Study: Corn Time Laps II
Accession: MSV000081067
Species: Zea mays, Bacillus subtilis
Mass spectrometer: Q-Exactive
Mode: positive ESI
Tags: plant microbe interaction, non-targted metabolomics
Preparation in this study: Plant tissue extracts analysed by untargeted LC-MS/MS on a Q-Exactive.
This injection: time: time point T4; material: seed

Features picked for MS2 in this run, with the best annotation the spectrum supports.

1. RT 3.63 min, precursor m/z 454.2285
85.065(14) (C5H9O+),86.096(8),103.075(4),
156.077(4),159.102(100) (C8H15O3+),164.107(2),
243.159(29) (C13H23O4+)
Annotation: C19H36NO11+; most likely C19H32O11 as [M+NH4]+. No structure assigned.

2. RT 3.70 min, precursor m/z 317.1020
121.028(100) (C7H5O2+),163.039(3),179.071(4) (C10H11O3+),
181.050(77) (C9H9O4+),299.091(11) (C17H15O5+ (H2O lost)),317.102(18) (C17H17O6+ (precursor))
Annotation: C17H17O6+; most likely C17H16O6 as [M+H]+. No structure assigned.
Chance of each structure for C17H16O6 [M+H]+: 0.24 COc1cc(O)c(C(=O)CC(=O)c2ccc(O)cc2)c(OC)c1 | 0.76 not listed

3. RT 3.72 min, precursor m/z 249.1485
103.054(9) (C8H7+),105.070(4) (C8H9+),107.085(4) (C8H11+),
117.070(6) (C9H9+),119.086(6) (C9H11+),125.096(26) (C8H13O+),
143.086(7) (C11H11+),145.102(4) (C11H13+),147.044(9) (C9H7O2+),
147.080(7) (C10H11O+),151.112(9) (C10H15O+ (C5H6O2 lost)),157.101(3) (C12H13+ (C3H8O3 lost)),
159.117(17) (C12H15+ (C3H6O3 lost)),161.133(4) (C12H17+ (C3H4O3 lost)),175.076(9) (C11H11O2+ (C4H10O lost)),
175.112(4) (C12H15O+ (C3H6O2 lost)),185.132(12) (C14H17+ (CH2O2 + H2O lost)),189.127(5) (C13H17O+ (C2H4O2 lost)),
203.143(16) (C14H19O+ (CH2O2 lost)),213.127(6) (C15H17O+ (2 H2O lost)),231.138(22) (C15H19O2+ (H2O lost)),
249.148(100) (C15H21O3+ (precursor))
Annotation: C15H21O3+; most likely C15H20O3 as [M+H]+. No structure assigned.

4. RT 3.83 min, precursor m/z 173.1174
81.070(9) (C6H9+ (C3H8O3 lost)),83.086(4) (C6H11+ (C3H6O3 lost)),85.065(2),
87.044(9) (C4H7O2+ (C5H10O lost)),88.048(11),91.054(2),
93.070(2),95.086(6) (C7H11+ (C2H6O3 lost)),109.101(100) (C8H13+ (CH2O2 + H2O lost)),
111.080(2),119.085(2),122.019(15),
128.143(3),132.004(5),149.941(6),
150.014(22),155.107(6) (C9H15O2+ (H2O lost)),173.117(10) (C9H17O3+ (precursor))
Annotation: C9H17O3+; most likely C9H16O3 as [M+H]+. No structure assigned.
Chance of each structure for C9H16O3 [M+H]+: 0.11 FA 9:1+1O, O=CCCCCCCCC(=O)O | 0.09 8-oxo-nonanoic acid, CC(=O)CCCCCCC(=O)O | 0.80 not listed

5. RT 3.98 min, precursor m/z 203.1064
91.054(2),105.070(17) (C8H9+ (C5H6O2 lost)),117.070(10) (C9H9+ (C4H6O2 lost)),
119.086(5) (C9H11+ (C4H4O2 lost)),129.070(7) (C10H9+ (C3H6O2 lost)),130.078(4),
131.086(35) (C10H11+ (C3H4O2 lost)),142.078(12) (C11H10+•),143.086(5) (C11H11+ (C2H4O2 lost)),
144.093(18) (C11H12+•),157.101(42) (C12H13+ (CH2O2 lost)),159.117(100) (C12H15+ (CO2 lost)),
175.112(3),185.096(45) (C13H13O+ (H2O lost)),203.107(10) (C13H15O2+ (precursor))
Annotation: Ion formula C13H15O2+; adduct and structure open.

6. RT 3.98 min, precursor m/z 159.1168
81.070(1),88.047(1),88.968(1),
90.948(1),90.977(1),91.054(2) (C7H7+ (C5H8 lost)),
102.091(3),103.095(3),105.070(7) (C8H9+ (C4H6 lost)),
107.951(1),117.070(10) (C9H9+ (C3H6 lost)),119.086(2) (C9H11+ (C3H4 lost)),
128.951(4),129.070(2) (C10H9+ (C2H6 lost)),130.078(2),
131.086(24) (C10H11+ (C2H4 lost)),135.946(2),144.093(7) (C11H12+•),
146.961(3),153.956(2),157.101(3),
159.117(100) (C12H15+ (precursor))
Annotation: Ion formula C12H15+; adduct and structure open.

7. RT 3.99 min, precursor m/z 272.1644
91.054(21) (C7H7+),93.070(5) (C7H9+),95.086(6) (C7H11+),
105.070(17) (C8H9+),107.085(4),109.101(8) (C8H13+),
117.070(7) (C9H9+),129.070(4) (C10H9+),131.085(9) (C10H11+),
135.044(5) (C8H7O2+),143.086(7) (C11H11+),145.101(7) (C11H13+),
149.060(10) (C9H9O2+),157.101(4) (C12H13+),159.117(12) (C12H15+),
185.132(11) (C14H17+ (C3H5NO2 lost)),203.106(8) (C13H15O2+ (C4H7N lost)),213.128(8) (C15H17O+ (C2H5NO lost)),
216.102(21) (C13H14NO2+ (C4H8 lost)),231.138(100) (C15H19O2+ (C2H3N lost)),244.133(5) (C15H18NO2+ (C2H4 lost)),
272.164(62) (C17H22NO2+ (precursor))
Annotation: Ion formula C17H22NO2+; adduct and structure open.

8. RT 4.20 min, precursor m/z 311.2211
81.070(27) (C6H9+),83.086(31) (C6H11+),91.054(13) (C7H7+),
93.070(43) (C7H9+),95.085(49) (C7H11+),99.080(39) (C6H11O+),
107.086(15) (C8H11+),109.101(23) (C8H13+),111.080(14) (C7H11O+),
119.085(27) (C9H11+),121.101(26) (C9H13+),133.101(34) (C10H13+),
139.112(26) (C9H15O+),141.091(26) (C8H13O2+),151.112(13) (C10H15O+),
155.107(13) (C9H15O2+),159.116(14) (C12H15+),161.096(14) (C11H13O+),
177.127(32) (C12H17O+),179.107(43) (C11H15O2+),275.200(81) (C18H27O2+ (2 H2O lost)),
293.210(100) (C18H29O3+ (H2O lost))
Annotation: Ion formula C18H31O4+; adduct and structure open. Likely class: Fatty Acyls.

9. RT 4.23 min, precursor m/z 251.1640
79.054(5) (C6H7+),81.070(8) (C6H9+),91.054(16) (C7H7+),
93.070(7) (C7H9+),95.086(17) (C7H11+),105.070(51) (C8H9+),
107.086(5) (C8H11+),109.101(100) (C8H13+),119.085(8) (C9H11+),
121.101(9) (C9H13+),123.044(15) (C7H7O2+),127.112(82) (C8H15O+),
131.086(6) (C10H11+),141.054(8) (C7H9O3+),151.076(4) (C9H11O2+),
161.132(18) (C12H17+ (C3H6O3 lost)),177.128(27) (C12H17O+ (C3H6O2 lost)),177.164(21) (C13H21+ (C2H2O3 lost)),
187.147(18) (C14H19+ (CH2O2 + H2O lost)),205.159(65) (C14H21O+ (CH2O2 lost)),233.153(15) (C15H21O2+ (H2O lost)),
251.163(24) (C15H23O3+ (precursor))
Annotation: Ion formula C15H23O3+; adduct and structure open.

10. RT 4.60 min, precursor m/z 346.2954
79.054(3),81.070(4),84.081(3),
86.060(7) (C4H8NO+),93.070(2),95.086(5) (C7H11+),
97.101(3),109.101(3),112.076(25) (C6H10NO+),
114.055(2),116.070(4) (C5H10NO2+),121.101(3),
130.086(100) (C6H12NO2+),139.112(2),142.086(2),
160.097(2),187.148(5) (C14H19+),280.263(7) (C18H34NO+ (CH6O3 lost)),
292.263(7) (C19H34NO+ (3 H2O lost)),310.273(16) (C19H36NO2+ (2 H2O lost)),328.284(17) (C19H38NO3+ (H2O lost)),
346.295(16) (C19H40NO4+ (precursor))
Annotation: C19H40NO4+; most likely C19H39NO4 as [M+H]+. No structure assigned.

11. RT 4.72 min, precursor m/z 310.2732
75.986(4),79.055(5) (C6H7+),86.862(4),
91.054(5) (C7H7+),93.070(6) (C7H9+),95.086(5) (C7H11+),
153.068(5),264.267(4) (C18H34N+ (CH2O2 lost)),274.254(18) (C19H32N+ (2 H2O lost)),
278.220(7),292.197(5),292.263(100) (C19H34NO+ (H2O lost)),
310.274(63) (C19H36NO2+ (precursor))
Annotation: Ion formula C19H36NO2+; adduct and structure open.

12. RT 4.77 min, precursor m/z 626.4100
81.070(8) (C6H9+),84.044(5) (C4H6NO+),85.029(28) (C4H5O2+),
95.086(7) (C7H11+),97.028(20) (C5H5O2+),102.055(5) (C4H8NO2+),
144.066(7) (C6H10NO3+),162.076(5) (C6H12NO4+),278.285(15) (C19H36N+),
284.294(42) (C18H38NO+),302.308(5),308.294(45) (C20H38NO+),
326.305(79) (C20H40NO2+),350.306(18),368.317(33) (C22H42NO3+),
380.315(19),392.315(8),410.329(45),
428.337(78) (C24H46NO5+),446.348(83) (C24H48NO6+),590.388(29) (C30H56NO10+ (2 H2O lost)),
608.402(100) (C30H58NO11+ (H2O lost))
Annotation: C30H60NO12+; most likely C30H59NO12 as [M+H]+. No structure assigned.
Chance of each structure for C30H59NO12 [M+H]+: 0.09 CCCCCCCCCCCCCCCC(O)C(N)C(O)C1OC(CO)C(OC2OC(CO)C(O)C(O)C2O)C(O)C1O | 0.04 CCCCCCCCCCCCCCCC(O)C(CO)NC1OC(CO)C(OC2OC(CO)C(O)C(O)C2O)C(O)C1O (in silico) | 0.87 not listed

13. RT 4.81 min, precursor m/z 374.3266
79.054(4),81.070(7) (C6H9+),93.070(5) (C7H9+),
95.085(8) (C7H11+),97.101(5) (C7H13+),100.076(4) (C5H10NO+),
102.091(100) (C5H12NO+),107.086(9) (C8H11+),109.101(10) (C8H13+),
121.101(6) (C9H13+),125.096(5) (C8H13O+),155.107(5) (C9H15O2+),
158.117(5) (C8H16NO2+),173.118(17) (C9H17O3+),187.133(12) (C10H19O3+),
241.182(5),275.200(8),298.271(5),
316.284(9) (C18H38NO3+ (C3H6O lost)),338.304(5) (C21H40NO2+ (2 H2O lost)),356.317(9) (C21H42NO3+ (H2O lost)),
374.326(32) (C21H44NO4+ (precursor))
Annotation: Ion formula C21H44NO4+; adduct and structure open.

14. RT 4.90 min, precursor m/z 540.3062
86.097(15) (C5H12N+),104.107(100) (C5H14NO+),146.982(21) (C2H5NaO4P+),
335.258(4) (C21H35O3+),481.233(61) (C23H39NaO7P+ (C3H9N lost)),540.306(15) (C26H48NNaO7P+ (precursor))
Annotation: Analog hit: LPC 18:1 | [M+Na]+ | delta -4.0313 | -H4. That gives C26H48NO7P ([M+Na]+). Reads as four fewer hydrogens (two more double bonds or rings).

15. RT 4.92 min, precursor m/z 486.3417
143.032(9) (C4H8NaO4+),162.055(2),324.287(17) (C18H39NNaO2+),
366.298(63),396.309(5),450.319(14),
486.340(100) (C24H49NNaO7+ (precursor))
Annotation: C24H49NNaO7+; most likely C24H49NO7 as [M+Na]+. No structure assigned.

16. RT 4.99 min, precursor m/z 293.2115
81.033(4),81.070(6) (C6H9+),91.054(4) (C7H7+),
93.070(6) (C7H9+),95.049(13) (C6H7O+),95.085(8) (C7H11+),
99.080(8) (C6H11O+),105.070(4) (C8H9+),107.086(4) (C8H11+),
109.101(4) (C8H13+),121.101(4) (C9H13+),133.101(4) (C10H13+),
141.091(4),151.112(81) (C10H15O+),159.116(6) (C12H15+),
161.096(4) (C11H13O+),163.112(4) (C11H15O+),165.127(5) (C11H17O+),
177.127(10) (C12H17O+),257.190(4) (C18H25O+ (2 H2O lost)),275.200(18) (C18H27O2+ (H2O lost)),
293.210(100) (C18H29O3+ (precursor))
Annotation: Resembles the [M+H-H2O]+ spectrum of FA 18:3;O (m/z 277.2162); the precursor differs by +O. Ion formula C18H29O3+. Treat the relationship as a lead only.

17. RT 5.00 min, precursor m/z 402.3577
81.070(6) (C6H9+),83.086(4),93.070(2),
95.086(7) (C7H11+),97.101(3),102.055(3),
109.101(4),121.101(2),128.107(8) (C7H14NO+),
130.123(100) (C7H16NO+),135.117(2),186.149(5) (C10H20NO2+),
280.263(7),298.274(7) (C18H36NO2+),316.284(20) (C18H38NO3+ (C5H10O lost)),
336.326(3),366.337(9) (C23H44NO2+ (2 H2O lost)),384.347(16) (C23H46NO3+ (H2O lost)),
402.358(70) (C23H48NO4+ (precursor))
Annotation: C23H48NO4+; most likely C23H47NO4 as [M+H]+. No structure assigned.

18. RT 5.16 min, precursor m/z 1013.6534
86.097(14) (C5H12N+),104.107(100) (C5H14NO+),146.982(12) (C2H5NaO4P+),
291.844(3),298.779(3),459.248(54),
518.322(46),585.881(3)
Annotation: Ion formula C48H100N2NaO14P2+; adduct and structure open. Likely class: Glycerophospholipids.

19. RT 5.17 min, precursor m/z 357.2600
81.070(15) (C6H9+),93.070(16) (C7H9+),95.049(9) (C6H7O+),
95.086(32) (C7H11+),97.101(21) (C7H13+),99.080(66) (C6H11O+),
107.086(17) (C8H11+),109.101(19) (C8H13+),119.085(14) (C9H11+),
125.096(30) (C8H13O+),133.101(12) (C10H13+),137.096(18) (C9H13O+),
151.112(45) (C10H15O+),155.107(42) (C9H15O2+),159.117(12) (C12H15+),
177.127(21) (C12H17O+),195.138(24) (C12H19O2+),203.128(26) (C10H19O4+),
257.189(10) (C18H25O+),275.200(46) (C18H27O2+ (C2H10O3 lost)),293.211(100) (C18H29O3+ (C2H8O2 lost)),
307.226(36) (C19H31O3+ (CH6O2 lost))
Annotation: C20H37O5+; most likely C20H36O5 as [M+H]+. No structure assigned.

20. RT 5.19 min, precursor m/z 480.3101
81.070(6) (C6H9+),83.060(23),83.086(4),
84.044(47) (C4H6NO+),95.086(7) (C7H11+),97.101(3),
101.071(15),109.101(5) (C8H13+),129.066(8),
130.050(99) (C5H8NO3+),135.117(3),147.076(100),
155.010(3),200.103(4),201.087(6),
245.226(5) (C18H29+),263.237(7) (C18H31O+),280.263(8) (C18H34NO+),
306.278(4),308.294(5) (C20H38NO+),339.289(43) (C21H39O3+),
391.295(5) (C21H44O4P+ (C2H3NO3 lost))
Annotation: LPE 18:1, C23H46NO7P, [M+H]+; lysophosphatidylethanolamine by its class-specific fragments.

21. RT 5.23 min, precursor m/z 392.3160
79.054(3),81.070(6) (C6H9+),86.097(100) (C5H12N+),
93.070(6) (C7H9+),95.086(6) (C7H11+),107.085(5) (C8H11+),
121.101(6) (C9H13+),131.086(3),132.102(100) (C6H14NO2+),
135.117(5) (C10H15+),145.101(3),147.117(2),
149.133(3),159.117(3),161.132(2),
163.148(4),173.132(3),177.164(5) (C13H21+),
243.211(7) (C18H27+),261.221(11) (C18H29O+),346.311(8) (C23H40NO+ (CH2O2 lost)),
392.316(5) (C24H42NO3+ (precursor))
Annotation: C24H42NO3+; most likely C24H41NO3 as [M+H]+. No structure assigned. Likely class: Carboxylic acids and derivatives.

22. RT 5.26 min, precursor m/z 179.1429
79.054(42) (C6H7+),81.034(7) (C5H5O+ (C7H14 lost)),81.070(65) (C6H9+ (C6H10O lost)),
83.049(21) (C5H7O+ (C7H12 lost)),83.086(19) (C6H11+ (C6H8O lost)),91.054(33) (C7H7+ (C5H12O lost)),
93.070(32) (C7H9+ (C5H10O lost)),95.049(8) (C6H7O+ (C6H12 lost)),95.086(59) (C7H11+ (C5H8O lost)),
97.065(23) (C6H9O+ (C6H10 lost)),105.070(24) (C8H9+ (C4H10O lost)),107.085(9) (C8H11+ (C4H8O lost)),
109.065(6) (C7H9O+ (C5H10 lost)),109.101(12) (C8H13+ (C4H6O lost)),111.080(6) (C7H11O+ (C5H8 lost)),
113.096(7) (C7H13O+ (C5H6 lost)),119.086(35) (C9H11+ (C3H8O lost)),133.101(31) (C10H13+ (C2H6O lost)),
135.117(9) (C10H15+ (C2H4O lost)),151.059(14),161.133(27) (C12H17+ (H2O lost)),
179.143(100) (C12H19O+ (precursor))
Annotation: Ion formula C12H19O+; adduct and structure open.

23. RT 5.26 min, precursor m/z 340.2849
79.054(6) (C6H7+),81.070(14) (C6H9+),93.070(13) (C7H9+),
95.049(7) (C6H7O+),95.085(8) (C7H11+),99.080(5) (C6H11O+),
105.070(7) (C8H9+),107.086(6) (C8H11+),109.101(7) (C8H13+),
119.085(6) (C9H11+),121.101(7) (C9H13+),123.117(5) (C9H15+),
133.101(7) (C10H13+),135.117(9) (C10H15+),151.112(19) (C10H15O+),
161.133(6) (C12H17+),179.143(25) (C12H19O+),231.211(6) (C17H27+),
259.205(5) (C18H27O+ (C2H11NO2 lost)),277.216(100) (C18H29O2+ (C2H9NO lost)),295.226(8) (C18H31O3+ (C2H7N lost)),
340.286(6) (C20H38NO3+ (precursor))
Annotation: Ion formula C20H38NO3+; adduct and structure open.

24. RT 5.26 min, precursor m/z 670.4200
84.045(6) (C4H6NO+),86.096(10) (C5H12N+),87.055(11) (C3H7N2O+),
116.034(5) (C4H6NO3+),120.081(100) (C8H10N+),130.050(21) (C5H8NO3+),
133.061(5) (C4H9N2O3+),147.076(27) (C5H11N2O3+),178.122(19) (C11H16NO+),
179.126(10),185.055(14) (C7H9N2O4+),202.082(17) (C7H12N3O4+),
209.055(4),226.083(23) (C9H12N3O4+),227.066(18) (C9H11N2O5+),
243.109(4),244.093(32) (C9H14N3O5+),261.119(41) (C9H17N4O5+),
335.196(10) (C18H27N2O4+),336.201(10) (C15H30NO7+),382.311(19) (C26H40NO+),
410.305(5) (C27H40NO2+)
Annotation: C36H56N5O7+; most likely C36H55N5O7 as [M+H]+. No structure assigned. Likely class: Carboxylic acids and derivatives.
Chance of each structure for C36H55N5O7 [M+H]+: 0.12 CCCCCC=CCC=CCCCCCCCC(=O)NC(Cc1ccccc1)C(=O)NC(CC(N)=O)C(=O)NC(CCC(N)=O)C(=O)O (in silico) | 0.03 CCCCCC=CCC=CCCCCCCCC(=O)NC(Cc1ccccc1)C(=O)NC(CCC(N)=O)C(=O)NC(CC(N)=O)C(=O)O (in silico) | 0.85 not listed

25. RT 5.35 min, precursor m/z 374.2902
81.070(13) (C6H9+),83.086(16) (C6H11+),93.070(12) (C7H9+),
95.086(18) (C7H11+),97.101(23) (C7H13+),99.080(40) (C6H11O+),
107.086(14) (C8H11+),109.101(62) (C8H13+),119.086(12) (C9H11+),
125.096(34) (C8H13O+),137.096(15) (C9H13O+),139.112(58) (C9H15O+),
151.112(18) (C10H15O+),155.107(50) (C9H15O2+),173.117(100) (C9H17O3+),
187.133(26) (C10H19O3+),193.122(41) (C12H17O2+),203.128(28) (C10H19O4+),
225.149(20),275.200(27) (C18H27O2+ (C2H13NO3 lost)),293.211(99) (C18H29O3+ (C2H11NO2 lost)),
307.226(47) (C19H31O3+ (CH9NO2 lost))
Annotation: C20H40NO5+; most likely C20H36O5 as [M+NH4]+. No structure assigned. Likely class: Fatty Acyls.
